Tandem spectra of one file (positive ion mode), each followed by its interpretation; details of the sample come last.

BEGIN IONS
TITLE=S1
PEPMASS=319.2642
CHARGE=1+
319.2634 999 C21H35O2+ (precursor)
287.2378 269 C20H31O+ (CH4O lost)
93.0705 170 C7H9+
105.0705 168 C8H9+
121.1022 158 C9H13+
119.0858 138 C9H11+
107.0856 137 C8H11+
91.0547 120 C7H7+
147.1172 110 C11H15+
81.0702 105 C6H9+
95.0865 99 C7H11+
133.1017 89 C10H13+
79.0546 87 C6H7+
161.1329 86 C12H17+
269.2268 84 C20H29+ (CH6O2 lost)
177.1642 74 C13H21+
288.2416 68
245.2268 67 C18H29+ (C3H6O2 lost)
235.1700 67 C15H23O2+ (C6H12 lost)
163.1483 67 C12H19+
161.0956 66 C11H13O+
145.1019 65 C11H13+
131.0859 63 C10H11+
137.1329 57 C10H17+
117.0703 54 C9H9+
149.0963 52 C10H13O+
135.1179 51 C10H15+
END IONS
Ion formula C21H35O2+; adduct and structure open. Confidence 1.00. tR 16.3 min.

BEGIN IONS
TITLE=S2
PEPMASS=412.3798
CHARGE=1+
132.1020 999 C6H14NO2+
86.0971 653 C5H12N+
412.3785 185 C25H50NO3+ (precursor)
133.1046 46
END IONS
Ion formula C25H50NO3+; adduct and structure open. Likely class: Carboxylic acids and derivatives. Confidence 0.99. tR 16.7 min.

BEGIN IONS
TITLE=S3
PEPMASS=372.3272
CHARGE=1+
372.3263 999 C25H42NO+ (precursor)
105.0703 861 C8H9+
122.0967 175 C8H12N+
106.0740 55
341.3052 50
267.2677 45 C18H35O+
95.0865 37 C7H11+
103.0547 34
88.1127 26
END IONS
Ion C25H42NO+, likely [M+H]+ of C25H41NO; structure open. Likely class: Benzene and substituted derivatives. Confidence 0.96. tR 15.7 min.

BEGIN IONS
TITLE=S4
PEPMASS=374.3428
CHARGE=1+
374.3418 999 C25H44NO+ (precursor)
105.0704 931 C8H9+
122.0970 165 C8H12N+
106.0740 82
END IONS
Ion C25H44NO+, likely [M+H]+ of C25H43NO; structure open. Likely class: Fatty Acyls. Confidence 1.00. tR 16.6 min.

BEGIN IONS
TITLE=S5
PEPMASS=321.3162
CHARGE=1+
321.3157 999 C22H41O+ (precursor)
109.1015 114 C8H13+
303.3040 97 C22H39+ (H2O lost)
97.1012 89 C7H13+
95.0861 78 C7H11+
83.0861 76 C6H11+
135.1169 68 C10H15+
81.0708 66 C6H9+
121.1019 64 C9H13+
69.0702 51 C5H9+
END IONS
Ion formula C22H41O+; adduct and structure open. Confidence 0.99. tR 16.8 min.

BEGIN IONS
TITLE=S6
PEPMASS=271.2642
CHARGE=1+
271.2634 999 C17H35O2+ (precursor)
71.0863 117 C5H11+
85.1020 112 C6H13+
95.0861 79 C7H11+
83.0862 72 C6H11+
69.0704 62 C5H9+
190.0005 58
97.1015 54 C7H13+
139.1124 53 C9H15O+
135.1169 52 C10H15+
121.1018 49 C9H13+
109.1015 47 C8H13+
153.1275 43
251.2380 42
93.0705 42 C7H9+
END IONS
Ion C17H35O2+, likely [M+H]+ of C17H34O2; structure open. Likely class: Fatty Acyls. Confidence 0.99. tR 15.7 min.
Candidates for C17H34O2 [M+H]+, with the chance of each: 24% FA 17:0, CCCCCCCCCCCCCCCCC(=O)O; 4% 9,13-dimethylpentadecanoic acid, CCC(C)CCCC(C)CCCCCCCC(=O)O; 72% something else

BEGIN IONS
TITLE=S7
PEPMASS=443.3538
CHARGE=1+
443.3524 999 C29H47O3+ (precursor)
425.3424 244 C29H45O2+ (H2O lost)
107.0858 134 C8H11+
95.0861 127 C7H11+
109.1014 126 C8H13+
173.0967 107
81.0705 102 C6H9+
121.1013 101 C9H13+
407.3307 96 C29H43O+ (2 H2O lost)
119.0855 87 C9H11+
161.0965 84
135.1172 83 C10H15+
191.1061 81
149.1321 78 C11H17+
105.0699 73 C8H9+
93.0704 73 C7H9+
123.1168 70 C9H15+
133.1010 66 C10H13+
426.3456 66
175.1121 63 C12H15O+
137.1333 58 C10H17+
147.1171 58 C11H15+
159.1171 57 C12H15+
149.0971 54
79.0547 53 C6H7+
91.0551 51 C7H7+
161.1327 50 C12H17+
145.1019 50 C11H13+
131.0864 49 C10H11+
97.1016 45
163.1490 40 C12H19+
157.1013 40 C12H13+
END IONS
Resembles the [M+H-H2O]+ spectrum of ChenoDeoxyCholic acid (CC(CCC(=O)O)C1CCC2C3C(O)CC4CC(O)CCC4(C)C3CCC12C, m/z 375.2894); the precursor differs by +C5H8. Ion formula C29H47O3+. The scaffold is a hypothesis. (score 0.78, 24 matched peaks). tR 16.2 min.

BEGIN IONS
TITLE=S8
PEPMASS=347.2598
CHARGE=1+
347.2582 999 C22H35O3+ (precursor)
105.0703 260 C8H9+
121.0649 233 C8H9O+
163.1116 209 C11H15O+
109.0648 125 C7H9O+
97.0653 107 C6H9O+
165.1267 89
315.2315 86 C21H31O2+ (CH4O lost)
93.0708 58 C7H9+
107.0861 53 C8H11+
91.0546 51 C7H7+
95.0854 48 C7H11+
145.1007 45 C11H13+
END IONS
Ion formula C22H35O3+; adduct and structure open. Confidence 0.98. tR 15.6 min.
Candidates for C22H34O3 [M+H]+, with the chance of each: 15% COC1(OC)CCC2=C(CC(C)C3C2C(C)CC2(C)C(=O)CCC32)C1; 7% COC1(OC)CCC2=C(CC(C)C3C2CCC2(C)C(=O)C(C)CC32)C1; 78% something else

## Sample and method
Source: Verongula (sponge)
Material: frozen sponge tissue
Method: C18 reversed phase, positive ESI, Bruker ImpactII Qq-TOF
Extract: dichloromethane-methanol (1:1)
Title: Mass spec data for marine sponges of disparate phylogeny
Tags: Marine sponge, Natural products
